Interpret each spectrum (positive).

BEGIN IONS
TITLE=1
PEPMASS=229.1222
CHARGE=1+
183.1168 100 C14H15+ loss of CH2O2
229.1222 61 C15H17O2+ precursor
168.0934 54 C13H12+•
155.0854 30 C12H11+ loss of C3H6O2
201.1274 26 C14H17O+ loss of CO
143.0856 25 C11H11+ loss of C4H6O2
153.0697 17 C12H9+ loss of C3H8O2
141.0697 16 C11H9+ loss of C4H8O2
131.0854 15 C10H11+ loss of C5H6O2
156.0933 15 C12H12+•
128.0621 12 C10H8+•
157.1012 12 C12H13+ loss of C3H4O2
145.1011 12 C11H13+ loss of C4H4O2
105.0702 11 C8H9+ loss of C7H8O2
142.0777 11 C11H10+•
187.1116 11 C13H15O+ loss of C2H2O
129.0700 11 C10H9+ loss of C5H8O2
159.1166 10 C12H15+ loss of C3H2O2
211.1113 10 C15H15O+ loss of H2O
159.0804 9 C11H11O+ loss of C4H6O
91.0548 8 C7H7+ loss of C8H10O2
173.1324 8 C13H17+ loss of C2O2
END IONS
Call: Composition C15H17O2+; not identified further. (p = 1.00). Energy setting: 27.5.

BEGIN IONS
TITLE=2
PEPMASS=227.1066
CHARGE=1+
227.1067 100 C15H15O2+ precursor
199.1118 60 C14H15O+ loss of CO
169.1013 43 C13H13+ loss of C2H2O2
167.0705 23
156.0934 19 C12H12+•
184.0882 18 C13H12O+•
143.0857 16 C11H11+ loss of C4H4O2
171.1168 16 C13H15+ loss of C2O2
129.0702 16 C10H9+ loss of C5H6O2
141.0698 15 C11H9+ loss of C4H6O2
181.1012 14 C14H13+ loss of CH2O2
157.0649 14 C11H9O+ loss of C4H6O
128.0622 11 C10H8+•
142.0779 11 C11H10+•
169.0648 11 C12H9O+ loss of C3H6O
155.0855 10 C12H11+ loss of C3H4O2
159.0441 10 C10H7O2+ loss of C5H8
185.0595 10 C12H9O2+ loss of C3H6
154.0777 10 C12H10+•
166.0777 9 C13H10+•
157.1012 9 C12H13+ loss of C3H2O2
212.0832 8 C14H12O2+•
END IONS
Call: Composition C15H15O2+; not identified further. (p = 1.00). Energy setting: 27.5.

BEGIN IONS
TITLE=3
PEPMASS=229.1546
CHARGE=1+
229.1546 100 C11H21N2O3+ precursor
70.0659 37 C4H8N+ loss of C7H13NO3
142.0863 32 C7H12NO2+ loss of C4H9NO
98.9758 18
56.9656 17
116.9862 15
183.1167 9
119.0191 8
134.9966 8
60.0816 7 C3H10N+ loss of C8H11NO3
58.0660 5 C3H8N+ loss of C8H13NO3
114.0553 4 C5H8NO2+ loss of C6H13NO
143.0854 4
168.0934 4
224.0806 4
155.0854 3
124.0759 3 C7H10NO+ loss of C4H11NO2
189.0431 3
70.9812 2
206.0696 2
187.0088 2
201.1272 2
END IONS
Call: Composition C11H21N2O3+; not identified further. (p = 0.95). Energy setting: 27.5.
Possible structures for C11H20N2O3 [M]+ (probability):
- 13% Tmap, CC(C(=O)N1CCCC1C(=O)[O-])[N+](C)(C)C
- 87% none of these

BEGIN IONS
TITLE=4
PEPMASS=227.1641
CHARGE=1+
91.0548 100 C7H7+ loss of C6H16O3
209.0808 90
167.0703 69
107.0859 51 C8H11+ loss of C5H12O3
195.0652 42
121.0652 39 C8H9O+ loss of C5H14O2
81.0706 34 C6H9+ loss of C7H14O3
93.0704 32 C7H9+ loss of C6H14O3
79.0549 29 C6H7+ loss of C7H16O3
149.0598 29
99.0445 29 C5H7O2+ loss of C8H16O
95.0861 27 C7H11+ loss of C6H12O3
194.0574 26
148.0520 26
55.0551 25 C4H7+ loss of C9H16O3
69.0707 25 C5H9+ loss of C8H14O3
177.0548 24
100.1126 23
71.0500 23 C4H7O+ loss of C9H16O2
121.1014 19 C9H13+ loss of C4H10O3
67.0551 19 C5H7+ loss of C8H16O3
69.0343 19 C4H5O+ loss of C9H18O2
END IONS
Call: C13H23O3+; most likely C13H22O3 as [M+H]+. No structure assigned. (p = 0.97). Energy setting: 27.5.

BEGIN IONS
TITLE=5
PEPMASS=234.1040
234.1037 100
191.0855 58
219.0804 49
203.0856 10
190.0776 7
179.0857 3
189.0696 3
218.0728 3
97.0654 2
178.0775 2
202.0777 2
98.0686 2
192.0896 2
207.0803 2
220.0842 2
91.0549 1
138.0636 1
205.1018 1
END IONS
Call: No annotation. Energy setting: 27.5.

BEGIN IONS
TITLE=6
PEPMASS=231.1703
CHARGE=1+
72.0815 100 C4H10N+ loss of C7H13NO3
55.0551 11 C4H7+ loss of C7H16N2O3
69.0343 7 C4H5O+ loss of C7H18N2O2
86.0970 5 C5H12N+ loss of C6H11NO3
81.0342 5 C5H5O+ loss of C6H18N2O2
185.1327 4
85.0291 4 C4H5O2+ loss of C7H18N2O
132.1021 4
143.0856 3
157.1013 3
127.0391 3
105.0704 2
231.1705 2 C11H23N2O3+ precursor
213.1272 2
145.1012 2
END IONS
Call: C11H23N2O3+; most likely C11H22N2O3 as [M+H]+. No structure assigned. Class: Carboxylic acids and derivatives. (p = 0.95). Energy setting: 27.5.
Possible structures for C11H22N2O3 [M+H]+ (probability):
- 8% Valylleucine, CC(C)CC(NC(=O)C(N)C(C)C)C(=O)O
- 5% ValylIsoleucine, CCC(C)C(NC(=O)C(N)C(C)C)C(=O)O
- 87% none of these

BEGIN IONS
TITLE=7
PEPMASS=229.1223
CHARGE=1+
183.1169 100 C14H15+ loss of CH2O2
229.1224 83 C15H17O2+ precursor
168.0935 40 C13H12+•
155.0855 39 C12H11+ loss of C3H6O2
143.0856 32 C11H11+ loss of C4H6O2
157.1012 30 C12H13+ loss of C3H4O2
105.0702 26 C8H9+ loss of C7H8O2
129.0702 24 C10H9+ loss of C5H8O2
201.1275 24 C14H17O+ loss of CO
131.0857 23 C10H11+ loss of C5H6O2
91.0548 23 C7H7+ loss of C8H10O2
141.0698 22 C11H9+ loss of C4H8O2
142.0778 19 C11H10+•
211.1118 19 C15H15O+ loss of H2O
128.0621 18 C10H8+•
153.0699 17 C12H9+ loss of C3H8O2
187.0757 13 C12H11O2+ loss of C3H6
81.0706 11 C6H9+ loss of C9H8O2
117.0699 10 C9H9+ loss of C6H8O2
145.1013 10 C11H13+ loss of C4H4O2
93.0705 9 C7H9+ loss of C8H8O2
79.0548 9 C6H7+ loss of C9H10O2
END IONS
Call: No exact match. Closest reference: parthenolide, C=C1C(=O)OC2C1CCC(C)=CCCC1(C)OC21 ([M+H-H2O]+ 231.1380), shifted by -2.0157 (-H2). Ion formula C15H17O2+. The link is tentative. Energy setting: 27.5.

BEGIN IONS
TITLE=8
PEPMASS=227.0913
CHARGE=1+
167.0704 100 C9H11O3+ loss of C2H4O2
177.0547 27 C10H9O3+ loss of CH6O2
149.0598 15 C9H9O2+ loss of C2H6O3
121.0651 12 C8H9O+ loss of C3H6O4
137.0597 8 C8H9O2+ loss of C3H6O3
123.0443 8 C7H7O2+ loss of C4H8O3
209.0804 8 C11H13O4+ loss of H2O
91.0548 7 C7H7+ loss of C4H8O5
103.0547 7 C8H7+ loss of C3H8O5
93.0705 5 C7H9+ loss of C4H6O5
131.0492 5 C9H7O+ loss of C2H8O4
78.0472 4
140.0468 4
159.0438 4
79.0550 4
107.0496 4
95.0495 3
124.0522 3
199.1116 3
55.0552 3
152.0470 2
81.0705 2
END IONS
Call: C11H15O5+; most likely C11H14O5 as [M+H]+. No structure assigned. (p = 0.95). Energy setting: 27.5.

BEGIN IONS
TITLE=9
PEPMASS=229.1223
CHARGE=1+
183.1170 100 C14H15+ loss of CH2O2
229.1224 93 C15H17O2+ precursor
155.0855 42 C12H11+ loss of C3H6O2
168.0936 38 C13H12+•
143.0856 31 C11H11+ loss of C4H6O2
105.0703 31 C8H9+ loss of C7H8O2
211.1119 27 C15H15O+ loss of H2O
157.1013 27 C12H13+ loss of C3H4O2
141.0698 26 C11H9+ loss of C4H8O2
131.0857 25 C10H11+ loss of C5H6O2
129.0700 22 C10H9+ loss of C5H8O2
201.1274 21 C14H17O+ loss of CO
91.0549 19 C7H7+ loss of C8H10O2
142.0778 19 C11H10+•
128.0624 17 C10H8+•
81.0706 14 C6H9+ loss of C9H8O2
153.0700 14 C12H9+ loss of C3H8O2
187.1120 11 C13H15O+ loss of C2H2O
145.1011 10 C11H13+ loss of C4H4O2
117.0701 10 C9H9+ loss of C6H8O2
159.0803 10 C11H11O+ loss of C4H6O
93.0704 9 C7H9+ loss of C8H8O2
END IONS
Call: Level 3: related to the [M+H-H2O]+ ion of 10,12-dihydroxy-9-methyl-4,13-dimethylene-6-oxatricyclo[7.4.0.0<3,7>]tridecan- 5-one, C=C1C(=O)OC2CC3(C)C(O)CC(O)C(=C)C3CC12, with -H2O (-18.0106 Da). That gives C15H17O2+. The link is tentative. Energy setting: 27.5.

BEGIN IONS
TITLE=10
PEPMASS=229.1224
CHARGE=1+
183.1169 100 C14H15+ loss of CH2O2
229.1224 80 C15H17O2+ precursor
155.0856 47 C12H11+ loss of C3H6O2
168.0935 42 C13H12+•
143.0856 32 C11H11+ loss of C4H6O2
157.1013 24 C12H13+ loss of C3H4O2
129.0701 23 C10H9+ loss of C5H8O2
141.0699 23 C11H9+ loss of C4H8O2
105.0703 20 C8H9+ loss of C7H8O2
211.1119 19 C15H15O+ loss of H2O
142.0779 19 C11H10+•
153.0699 19 C12H9+ loss of C3H8O2
128.0623 18 C10H8+•
91.0548 17 C7H7+ loss of C8H10O2
201.1275 15 C14H17O+ loss of CO
131.0857 14 C10H11+ loss of C5H6O2
81.0706 13 C6H9+ loss of C9H8O2
67.0551 13 C5H7+ loss of C10H10O2
199.1120 11 C14H15O+ loss of CH2O
117.0701 8 C9H9+ loss of C6H8O2
169.1012 8 C13H13+ loss of C2H4O2
109.1016 8 C8H13+ loss of C7H4O2
END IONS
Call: Composition C15H17O2+; not identified further. (p = 1.00). Energy setting: 27.5.

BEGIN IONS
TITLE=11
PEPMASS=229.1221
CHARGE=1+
183.1168 100 C14H15+ loss of CH2O2
229.1222 71 C15H17O2+ precursor
168.0934 43 C13H12+•
143.0855 40 C11H11+ loss of C4H6O2
155.0854 31 C12H11+ loss of C3H6O2
201.1274 25 C14H17O+ loss of CO
131.0856 21 C10H11+ loss of C5H6O2
128.0621 21 C10H8+•
187.1117 18 C13H15O+ loss of C2H2O
105.0702 18 C8H9+ loss of C7H8O2
211.1117 18 C15H15O+ loss of H2O
157.1011 18 C12H13+ loss of C3H4O2
153.0698 16 C12H9+ loss of C3H8O2
129.0699 16 C10H9+ loss of C5H8O2
159.1169 14 C12H15+ loss of C3H2O2
142.0777 13 C11H10+•
141.0696 11 C11H9+ loss of C4H8O2
91.0547 10 C7H7+ loss of C8H10O2
159.0804 9 C11H11O+ loss of C4H6O
145.0647 8 C10H9O+ loss of C5H8O
187.0754 8 C12H11O2+ loss of C3H6
145.1012 8 C11H13+ loss of C4H4O2
END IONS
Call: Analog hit: parthenolide | C=C1C(=O)OC2C1CCC(C)=CCCC1(C)OC21 | [M+H-H2O]+ | delta -2.0157 | -H2. Ion formula C15H17O2+. The scaffold is a hypothesis. Energy setting: 27.5.

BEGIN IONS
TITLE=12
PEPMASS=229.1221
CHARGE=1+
183.1168 100 C14H15+ loss of CH2O2
229.1224 95 C15H17O2+ precursor
187.1117 83 C13H15O+ loss of C2H2O
159.1168 65 C12H15+ loss of C3H2O2
168.0934 48 C13H12+•
143.0855 32 C11H11+ loss of C4H6O2
131.0856 31 C10H11+ loss of C5H6O2
201.1272 29 C14H17O+ loss of CO
155.0855 27 C12H11+ loss of C3H6O2
105.0703 24 C8H9+ loss of C7H8O2
157.1011 24 C12H13+ loss of C3H4O2
211.1115 21 C15H15O+ loss of H2O
169.1012 19 C13H13+ loss of C2H4O2
142.0779 18 C11H10+•
129.0699 18 C10H9+ loss of C5H8O2
153.0698 18 C12H9+ loss of C3H8O2
128.0621 17 C10H8+•
117.0702 15 C9H9+ loss of C6H8O2
141.0697 14 C11H9+ loss of C4H8O2
91.0548 13 C7H7+ loss of C8H10O2
144.0934 12 C11H12+•
159.0805 11 C11H11O+ loss of C4H6O
END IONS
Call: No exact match. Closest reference: 10,12-dihydroxy-9-methyl-4,13-dimethylene-6-oxatricyclo[7.4.0.0<3,7>]tridecan- 5-one, C=C1C(=O)OC2CC3(C)C(O)CC(O)C(=C)C3CC12 ([M+H-H2O]+ 247.1329), shifted by -18.0106 (-H2O). That gives C15H17O2+. The link is tentative. Energy setting: 27.5.

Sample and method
Species named by the depositors: Liriodendron chinense
Acquired on: Q Exactive
Study: Reference metabolome of Liriodendron chinense, several tissues, redundant spectra removed
